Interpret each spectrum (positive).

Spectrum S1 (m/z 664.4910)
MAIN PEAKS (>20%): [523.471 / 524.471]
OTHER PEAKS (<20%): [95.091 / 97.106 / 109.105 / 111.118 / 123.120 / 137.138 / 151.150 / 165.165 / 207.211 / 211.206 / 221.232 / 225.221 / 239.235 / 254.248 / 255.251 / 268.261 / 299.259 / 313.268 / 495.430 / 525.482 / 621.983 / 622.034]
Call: PE 30:0, C35H70NO8P, [M+H]+; phosphatidylethanolamine by its class-specific fragments. It comes off at 7.8 min.
Peak assignments: m/z 111.118 C8H15+ | m/z 211.206 C14H27O+ | m/z 225.221 C15H29O+ | m/z 254.248 C16H32NO+ | m/z 299.259 C18H35O3+ | m/z 523.471 C33H63O4+ loss of C2H8NO4P | m/z 524.471 C32H62NO4+ loss of C3H9O4P

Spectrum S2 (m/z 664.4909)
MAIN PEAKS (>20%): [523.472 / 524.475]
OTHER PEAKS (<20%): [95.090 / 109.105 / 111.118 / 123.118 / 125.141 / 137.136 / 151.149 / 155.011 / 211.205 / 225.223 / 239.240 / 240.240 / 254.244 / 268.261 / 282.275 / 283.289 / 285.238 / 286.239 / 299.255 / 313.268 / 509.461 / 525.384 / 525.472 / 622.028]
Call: Lipid: PE 30:0 (C35H70NO8P, [M+H]+). It comes off at 7.8 min.
Peak assignments: m/z 111.118 C8H15+ | m/z 123.118 C9H15+ | m/z 211.205 C14H27O+ | m/z 225.223 C15H29O+ | m/z 523.472 C33H63O4+ loss of C2H8NO4P

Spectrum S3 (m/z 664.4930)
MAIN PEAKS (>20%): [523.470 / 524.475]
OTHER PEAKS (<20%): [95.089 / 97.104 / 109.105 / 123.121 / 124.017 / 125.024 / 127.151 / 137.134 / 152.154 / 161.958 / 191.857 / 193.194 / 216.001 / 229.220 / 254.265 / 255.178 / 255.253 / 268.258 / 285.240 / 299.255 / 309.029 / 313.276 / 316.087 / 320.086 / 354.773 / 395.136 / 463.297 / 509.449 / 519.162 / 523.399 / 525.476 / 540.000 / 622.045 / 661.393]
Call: Fragments are those of a phosphatidylethanolamine. Mass fits PE 30:0, C35H70NO8P, as [M+H]+. It comes off at 6.9 min.
Peak assignments: m/z 137.134 C10H17+ | m/z 313.276 C19H37O3+ | m/z 523.470 C33H63O4+ loss of C2H8NO4P

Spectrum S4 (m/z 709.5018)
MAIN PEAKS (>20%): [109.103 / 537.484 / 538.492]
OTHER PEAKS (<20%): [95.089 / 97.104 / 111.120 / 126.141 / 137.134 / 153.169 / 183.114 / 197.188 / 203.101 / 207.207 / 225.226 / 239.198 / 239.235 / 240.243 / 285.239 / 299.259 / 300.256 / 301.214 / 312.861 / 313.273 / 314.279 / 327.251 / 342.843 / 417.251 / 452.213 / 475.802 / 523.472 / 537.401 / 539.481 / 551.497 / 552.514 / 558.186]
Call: C37H74O10P+; most likely C37H73O10P as [M+H]+. No structure assigned. Confidence 0.94. It comes off at 7.6 min.
Peak assignments: m/z 299.259 C18H35O3+ | m/z 301.214 C20H29O2+ | m/z 313.273 C19H37O3+ | m/z 523.472 C33H63O4+ loss of C4H11O6P

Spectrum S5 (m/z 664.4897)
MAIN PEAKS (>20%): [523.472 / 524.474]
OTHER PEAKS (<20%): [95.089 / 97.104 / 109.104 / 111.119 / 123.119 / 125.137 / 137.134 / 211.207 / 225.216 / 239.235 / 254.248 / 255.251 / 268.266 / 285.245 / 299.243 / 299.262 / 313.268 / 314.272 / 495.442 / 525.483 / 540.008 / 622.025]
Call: [M+H]+ of PE 30:0, C35H70NO8P (rule-based lipid annotation). It comes off at 7.8 min.
Peak assignments: m/z 137.134 C10H17+ | m/z 211.207 C14H27O+ | m/z 254.248 C16H32NO+ | m/z 268.266 C17H34NO+ | m/z 495.442 C31H59O4+ loss of C4H12NO4P | m/z 523.472 C33H63O4+ loss of C2H8NO4P

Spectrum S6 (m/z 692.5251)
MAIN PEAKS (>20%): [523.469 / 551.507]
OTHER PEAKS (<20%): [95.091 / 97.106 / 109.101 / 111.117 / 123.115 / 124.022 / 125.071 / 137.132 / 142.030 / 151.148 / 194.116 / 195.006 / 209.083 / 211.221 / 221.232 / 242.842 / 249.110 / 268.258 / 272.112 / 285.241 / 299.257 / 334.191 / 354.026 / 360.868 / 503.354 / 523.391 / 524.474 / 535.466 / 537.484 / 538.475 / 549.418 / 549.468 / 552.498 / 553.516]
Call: phosphatidylethanolamine; PE 32:0; C37H74NO8P; [M+H]+. Only the total of carbons and double bonds is known. It comes off at 7.8 min.
Peak assignments: m/z 109.101 C8H13+ | m/z 111.117 C8H15+ | m/z 137.132 C10H17+ | m/z 151.148 C11H19+ | m/z 195.006 C5H8O6P+ | m/z 209.083 C11H13O4+ | m/z 299.257 C18H35O3+ | m/z 503.354 C27H52O6P+ loss of C10H23NO2 | m/z 549.468 C31H66O5P+ loss of C6H9NO3 | m/z 551.507 C35H67O4+ loss of C2H8NO4P | m/z 552.498 C34H66NO4+ loss of C3H9O4P

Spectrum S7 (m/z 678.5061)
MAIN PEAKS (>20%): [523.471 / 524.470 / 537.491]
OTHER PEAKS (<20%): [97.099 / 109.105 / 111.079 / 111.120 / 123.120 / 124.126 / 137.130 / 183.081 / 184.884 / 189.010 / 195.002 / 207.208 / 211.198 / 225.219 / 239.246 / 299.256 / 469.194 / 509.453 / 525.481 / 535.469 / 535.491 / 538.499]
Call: C36H73NO8P+; most likely C36H72NO8P as [M+H]+. No structure assigned. Class: Glycerophospholipids. Confidence 0.92. It comes off at 7.8 min.
Peak assignments: m/z 111.079 C7H11O+ | m/z 183.081 C13H11O+ | m/z 523.471 C33H63O4+ loss of C3H10NO4P | m/z 524.470 C32H62NO4+ loss of C4H11O4P | m/z 537.491 C34H65O4+ loss of C2H8NO4P

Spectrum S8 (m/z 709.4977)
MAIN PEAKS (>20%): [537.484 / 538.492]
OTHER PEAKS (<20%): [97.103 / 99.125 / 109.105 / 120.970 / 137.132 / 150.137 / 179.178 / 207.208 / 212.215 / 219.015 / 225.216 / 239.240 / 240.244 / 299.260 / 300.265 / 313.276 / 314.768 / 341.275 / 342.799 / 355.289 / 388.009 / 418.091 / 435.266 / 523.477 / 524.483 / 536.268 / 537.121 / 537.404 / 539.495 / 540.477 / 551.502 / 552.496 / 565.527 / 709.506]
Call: C37H74O10P+; most likely C37H73O10P as [M+H]+. No structure assigned. Confidence 0.93. It comes off at 7.8 min.
Peak assignments: m/z 137.132 C10H17+ | m/z 299.260 C18H35O3+ | m/z 313.276 C19H37O3+ | m/z 355.289 C21H39O4+ | m/z 523.477 C33H63O4+ loss of C4H11O6P | m/z 551.502 C35H67O4+ loss of C2H7O6P | m/z 709.506 precursor

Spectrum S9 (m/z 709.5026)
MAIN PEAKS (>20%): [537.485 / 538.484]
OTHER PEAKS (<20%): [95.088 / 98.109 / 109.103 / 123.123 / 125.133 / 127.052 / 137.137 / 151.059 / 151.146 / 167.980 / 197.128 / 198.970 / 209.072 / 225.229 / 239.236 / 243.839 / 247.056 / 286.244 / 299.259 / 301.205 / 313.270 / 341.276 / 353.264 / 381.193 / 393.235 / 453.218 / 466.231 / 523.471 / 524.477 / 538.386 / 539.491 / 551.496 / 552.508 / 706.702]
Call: C37H74O10P+; most likely C37H73O10P as [M+H]+. No structure assigned. Confidence 0.94. It comes off at 7.8 min.
Peak assignments: m/z 109.103 C8H13+ | m/z 239.236 C16H31O+ | m/z 299.259 C18H35O3+ | m/z 523.471 C33H63O4+ loss of C4H11O6P

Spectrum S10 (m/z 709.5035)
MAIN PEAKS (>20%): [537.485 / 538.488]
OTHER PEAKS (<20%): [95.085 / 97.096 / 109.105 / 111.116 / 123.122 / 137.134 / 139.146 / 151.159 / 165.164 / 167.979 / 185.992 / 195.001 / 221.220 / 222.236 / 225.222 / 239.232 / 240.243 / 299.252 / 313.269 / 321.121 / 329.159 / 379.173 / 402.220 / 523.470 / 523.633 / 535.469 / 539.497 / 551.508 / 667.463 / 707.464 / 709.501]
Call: C37H74O10P+; most likely C37H73O10P as [M+H]+. No structure assigned. Class: Glycerophospholipids. Confidence 0.95. It comes off at 7.3 min.
Peak assignments: m/z 95.085 C7H11+ | m/z 137.134 C10H17+ | m/z 225.222 C15H29O+ | m/z 551.508 C35H67O4+ loss of C2H7O6P | m/z 709.501 precursor

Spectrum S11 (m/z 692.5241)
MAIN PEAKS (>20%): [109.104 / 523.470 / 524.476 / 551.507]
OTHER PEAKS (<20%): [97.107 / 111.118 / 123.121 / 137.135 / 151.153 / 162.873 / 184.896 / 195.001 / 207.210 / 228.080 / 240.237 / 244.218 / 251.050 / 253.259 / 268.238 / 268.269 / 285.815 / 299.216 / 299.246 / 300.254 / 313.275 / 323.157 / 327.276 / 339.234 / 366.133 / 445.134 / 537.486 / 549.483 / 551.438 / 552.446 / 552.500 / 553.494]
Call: phosphatidylethanolamine; PE 32:0; C37H74NO8P; [M+H]+. It comes off at 7.7 min.
Peak assignments: m/z 111.118 C8H15+ | m/z 207.210 C15H27+ | m/z 300.254 C17H34NO3+ | m/z 313.275 C19H37O3+ | m/z 339.234 C23H31O2+ | m/z 551.507 C35H67O4+ loss of C2H8NO4P | m/z 552.500 C34H66NO4+ loss of C3H9O4P

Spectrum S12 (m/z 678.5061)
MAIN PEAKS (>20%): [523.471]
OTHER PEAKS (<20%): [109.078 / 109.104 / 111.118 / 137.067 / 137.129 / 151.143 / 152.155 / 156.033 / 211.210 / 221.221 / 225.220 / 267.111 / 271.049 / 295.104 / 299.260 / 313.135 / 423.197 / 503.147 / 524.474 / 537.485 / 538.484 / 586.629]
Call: C36H73NO8P+; most likely C36H72NO8P as [M+H]+. No structure assigned. Confidence 0.92. It comes off at 7.8 min.
Ranked candidates for C36H72NO8P [M+H]+: CCCCCCCCCCCCCCC(=O)OCC(COP(=O)(O)OCCNC)OC(=O)CCCCCCCCCCCCCC (9%) | CCCCCCCCCCCCCCC(=O)OCC(COP(=O)(O)OCCCN)OC(=O)CCCCCCCCCCCCCC (4%) | none of these (87%)
Peak assignments: m/z 111.118 C8H15+ | m/z 225.220 C15H29O+ | m/z 299.260 C18H35O3+ | m/z 523.471 C33H63O4+ loss of C3H10NO4P | m/z 538.484 C33H64NO4+ loss of C3H9O4P

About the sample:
Instrument: maXis
Run type: blank
Study: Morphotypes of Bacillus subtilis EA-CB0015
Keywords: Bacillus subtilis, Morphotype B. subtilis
